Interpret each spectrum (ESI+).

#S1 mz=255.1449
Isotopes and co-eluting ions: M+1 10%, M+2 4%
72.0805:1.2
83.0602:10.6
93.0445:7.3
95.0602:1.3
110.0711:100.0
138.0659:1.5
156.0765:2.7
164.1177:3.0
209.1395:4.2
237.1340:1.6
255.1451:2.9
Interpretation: [M+H]+ of C11H18N4O3. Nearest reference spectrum histidyl-dl-valine, CC(C)C(NC(=O)C(N)Cc1cnc[nH]1)C(=O)O; the fit is partial, so an isomer is as likely. It comes off at 9.9 min. CE 50.
Peak assignments: 72.0805 C4H10N+; 83.0602 C4H7N2+; 93.0445 C5H5N2+; 95.0602 C5H7N2+; 110.0711 C5H8N3+; 138.0659 C6H8N3O+; 156.0765 C6H10N3O2+ loss of C5H9NO; 164.1177 C9H14N3+ loss of C2H5NO3; 209.1395 C10H17N4O+ loss of CH2O2; 237.1340 C11H17N4O2+ loss of H2O; 255.1451 C11H19N4O3+ precursor

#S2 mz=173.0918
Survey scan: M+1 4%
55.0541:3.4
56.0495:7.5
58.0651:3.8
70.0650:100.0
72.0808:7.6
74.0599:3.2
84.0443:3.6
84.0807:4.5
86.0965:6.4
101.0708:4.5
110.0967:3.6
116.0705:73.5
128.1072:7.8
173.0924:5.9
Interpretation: [M+H]+ of C7H12N2O3: Glycyl-L-proline, NCC(=O)N1CCCC1C(=O)O, or an isomer much like it. It comes off at 9.9 min. CE 50.
Possible structures for C7H12N2O3 [M+H]+ (probability): Glycyl-L-proline, NCC(=O)N1CCCC1C(=O)O: 0.94; other: 0.06
Peak assignments: 56.0495 C3H6N+; 70.0650 C4H8N+; 72.0808 C4H10N+; 84.0807 C5H10N+ loss of C2H3NO3; 86.0965 C5H12N+ loss of C2HNO3; 101.0708 C4H9N2O+ loss of C3H4O2; 116.0705 C5H10NO2+ loss of C2H3NO; 173.0924 C7H13N2O3+ precursor

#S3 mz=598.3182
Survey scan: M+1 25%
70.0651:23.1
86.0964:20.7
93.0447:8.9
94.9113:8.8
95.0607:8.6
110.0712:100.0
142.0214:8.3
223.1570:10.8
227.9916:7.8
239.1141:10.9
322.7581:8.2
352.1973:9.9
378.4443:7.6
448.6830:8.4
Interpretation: Ion C26H44N7O9+, likely [M+H]+ of C26H43N7O9; structure open. It comes off at 9.9 min. CE 50.
Peak assignments: 70.0651 C4H8N+; 86.0964 C5H12N+; 93.0447 C5H5N2+; 95.0607 C5H7N2+; 110.0712 C5H8N3+; 223.1570 C13H21NO2+•; 239.1141 C10H15N4O3+; 352.1973 C16H26N5O4+

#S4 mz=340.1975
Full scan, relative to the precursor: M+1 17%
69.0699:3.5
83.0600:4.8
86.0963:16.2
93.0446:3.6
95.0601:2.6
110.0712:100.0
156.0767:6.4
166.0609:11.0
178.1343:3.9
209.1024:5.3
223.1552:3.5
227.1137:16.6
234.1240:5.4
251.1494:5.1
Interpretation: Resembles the [M+H]+ spectrum of Histidinyl-Isoleucine (CCC(C)C(NC(=O)C(N)Cc1c[nH]cn1)C(=O)O, m/z 269.1608); the precursor differs by +C3H5NO. That gives C15H25N5O4 ([M+H]+). Suggests an alanine-size residue added. The link is tentative. It comes off at 9.9 min. CE 50.
Peak assignments: 83.0600 C4H7N2+; 86.0963 C5H12N+; 93.0446 C5H5N2+; 95.0601 C5H7N2+; 110.0712 C5H8N3+; 156.0767 C6H10N3O2+; 166.0609 C7H8N3O2+; 178.1343 C10H16N3+; 209.1024 C9H13N4O2+; 223.1552 C11H19N4O+; 227.1137 C9H15N4O3+; 251.1494 C12H19N4O2+ loss of C3H7NO2

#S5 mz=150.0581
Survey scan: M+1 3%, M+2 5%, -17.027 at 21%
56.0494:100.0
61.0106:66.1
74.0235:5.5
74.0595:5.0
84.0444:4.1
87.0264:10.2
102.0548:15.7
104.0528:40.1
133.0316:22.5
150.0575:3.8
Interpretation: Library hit: Methionine; C5H11NO2S; [M+H]+; CSCCC(N)C(=O)O. It comes off at 9.9 min. CE 50.
Peak assignments: 56.0494 C3H6N+ loss of C2H6O2S; 61.0106 C2H5S+ loss of C3H7NO2; 74.0235 C2H4NO2+ loss of C3H8S; 74.0595 C3H8NO+ loss of C2H4OS; 84.0444 C4H6NO+ loss of CH6OS; 87.0264 C4H7S+ loss of CH5NO2; 102.0548 C4H8NO2+ loss of CH4S; 104.0528 C4H10NS+ loss of CH2O2; 133.0316 C5H9O2S+ loss of NH3; 150.0575 C5H12NO2S+ precursor

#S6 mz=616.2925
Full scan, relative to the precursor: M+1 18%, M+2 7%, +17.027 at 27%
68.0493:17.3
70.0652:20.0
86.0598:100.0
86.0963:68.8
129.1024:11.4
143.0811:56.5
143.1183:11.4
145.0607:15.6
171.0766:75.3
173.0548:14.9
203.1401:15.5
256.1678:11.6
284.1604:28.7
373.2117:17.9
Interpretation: Ion C25H42N7O11+, likely [M+H]+ of C25H41N7O11; structure open. It comes off at 9.9 min. CE 50.
Peak assignments: 68.0493 C4H6N+; 70.0652 C4H8N+; 86.0598 C4H8NO+; 86.0963 C5H12N+; 129.1024 C6H13N2O+; 143.0811 C6H11N2O2+; 143.1183 C7H15N2O+; 145.0607 C5H9N2O3+; 171.0766 C7H11N2O3+; 173.0548 C6H9N2O4+; 256.1678 C15H20N4+•; 284.1604 C13H22N3O4+; 373.2117 C21H29N2O4+

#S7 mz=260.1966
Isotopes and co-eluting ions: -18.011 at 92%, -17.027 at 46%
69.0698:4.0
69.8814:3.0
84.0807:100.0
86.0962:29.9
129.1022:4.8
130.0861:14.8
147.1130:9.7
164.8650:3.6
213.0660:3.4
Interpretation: Level 3: C12H25N3O3 | [M+H]+ | H-Lys-Leu-OH or isomer | CC(C)CC(NC(=O)C(N)CCCCN)C(=O)O Ambiguous: Lysyl-Isoleucine (CCC(C)C(NC(=O)C(N)CCCCN)C(=O)O) fits too. It comes off at 9.9 min. CE 50.
Peak assignments: 84.0807 C5H10N+; 86.0962 C5H12N+; 129.1022 C6H13N2O+; 130.0861 C6H12NO2+; 147.1130 C6H15N2O2+

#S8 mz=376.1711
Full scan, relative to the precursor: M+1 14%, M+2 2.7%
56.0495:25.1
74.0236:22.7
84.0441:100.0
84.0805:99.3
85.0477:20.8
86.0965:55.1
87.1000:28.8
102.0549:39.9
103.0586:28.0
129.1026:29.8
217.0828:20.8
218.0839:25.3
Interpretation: Ion C15H26N3O8+, likely [M+H]+ of C15H25N3O8; structure open. It comes off at 9.9 min. CE 50.
Peak assignments: 56.0495 C3H6N+; 74.0236 C2H4NO2+; 84.0441 C4H6NO+; 84.0805 C5H10N+; 86.0965 C5H12N+; 102.0549 C4H8NO2+; 129.1026 C6H13N2O+

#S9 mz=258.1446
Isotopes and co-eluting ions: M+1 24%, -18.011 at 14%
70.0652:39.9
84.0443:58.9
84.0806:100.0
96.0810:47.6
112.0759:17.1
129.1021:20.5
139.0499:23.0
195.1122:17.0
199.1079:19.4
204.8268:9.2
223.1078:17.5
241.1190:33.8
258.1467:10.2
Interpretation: Ion C11H20N3O4+, likely [M+H]+ of C11H19N3O4; structure open. Class: Carboxylic acids and derivatives. It comes off at 9.9 min. CE 50.
Peak assignments: 70.0652 C4H8N+; 84.0443 C4H6NO+; 84.0806 C5H10N+; 96.0810 C6H10N+; 112.0759 C6H10NO+; 129.1021 C6H13N2O+; 139.0499 C6H7N2O2+; 195.1122 C10H15N2O2+ loss of CH5NO2; 199.1079 C9H15N2O3+ loss of C2H5NO; 223.1078 C11H15N2O3+ loss of H2O + NH3; 241.1190 C11H17N2O4+ loss of NH3; 258.1467 C11H20N3O4+ precursor

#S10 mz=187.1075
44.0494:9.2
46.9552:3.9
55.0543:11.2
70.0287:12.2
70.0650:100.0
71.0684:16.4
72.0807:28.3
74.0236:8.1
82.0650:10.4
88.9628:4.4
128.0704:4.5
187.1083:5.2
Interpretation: Ion C8H15N2O3+, likely [M+H]+ of C8H14N2O3; structure open. It comes off at 9.9 min. CE 50.
Peak assignments: 44.0494 C2H6N+; 55.0543 C4H7+; 70.0287 C3H4NO+; 70.0650 C4H8N+; 72.0807 C4H10N+; 74.0236 C2H4NO2+; 82.0650 C5H8N+; 128.0704 C6H10NO2+ loss of C2H5NO; 187.1083 C8H15N2O3+ precursor

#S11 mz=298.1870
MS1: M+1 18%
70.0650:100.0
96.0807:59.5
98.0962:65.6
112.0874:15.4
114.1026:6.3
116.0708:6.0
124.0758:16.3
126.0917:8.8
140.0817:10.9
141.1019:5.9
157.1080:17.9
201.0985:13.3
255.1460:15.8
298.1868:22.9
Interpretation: Composition C13H24N5O3+; not identified further. Class: Carboxylic acids and derivatives. It comes off at 10.0 min. CE 50.
Peak assignments: 70.0650 C4H8N+; 96.0807 C6H10N+; 98.0962 C6H12N+; 112.0874 C5H10N3+; 114.1026 C5H12N3+; 116.0708 C5H10NO2+; 124.0758 C7H10NO+; 126.0917 C7H12NO+; 140.0817 C6H10N3O+; 141.1019 C7H13N2O+; 157.1080 C6H13N4O+; 201.0985 C7H13N4O3+ loss of C6H11N; 298.1868 C13H24N5O3+ precursor

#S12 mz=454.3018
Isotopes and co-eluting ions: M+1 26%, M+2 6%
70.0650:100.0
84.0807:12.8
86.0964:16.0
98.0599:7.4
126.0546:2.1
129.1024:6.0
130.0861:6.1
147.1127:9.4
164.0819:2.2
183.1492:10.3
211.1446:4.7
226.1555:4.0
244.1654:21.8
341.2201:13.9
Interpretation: Ion C22H40N5O5+, likely [M+H]+ of C22H39N5O5; structure open. It comes off at 10.0 min. CE 50.
Possible structures for C22H39N5O5 [M+H]+ (probability): CCC(C)C(N)C(=O)N1CCCC1C(=O)N1CCCC1C(=O)NC(CCCCN)C(=O)O (in silico): 0.20; other: 0.80
Peak assignments: 70.0650 C4H8N+; 84.0807 C5H10N+; 86.0964 C5H12N+; 98.0599 C5H8NO+; 129.1024 C6H13N2O+; 130.0861 C6H12NO2+; 147.1127 C6H15N2O2+; 183.1492 C10H19N2O+; 211.1446 C11H19N2O2+; 226.1555 C11H20N3O2+; 244.1654 C11H22N3O3+

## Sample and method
Organism: Escherichia coli
Mass spectrometer: Thermo Orbitrap Exploris 240
Material: culture supernatant
Strain: clinical isolate
Treatment: untreated growth control
Time: 4 h
Title: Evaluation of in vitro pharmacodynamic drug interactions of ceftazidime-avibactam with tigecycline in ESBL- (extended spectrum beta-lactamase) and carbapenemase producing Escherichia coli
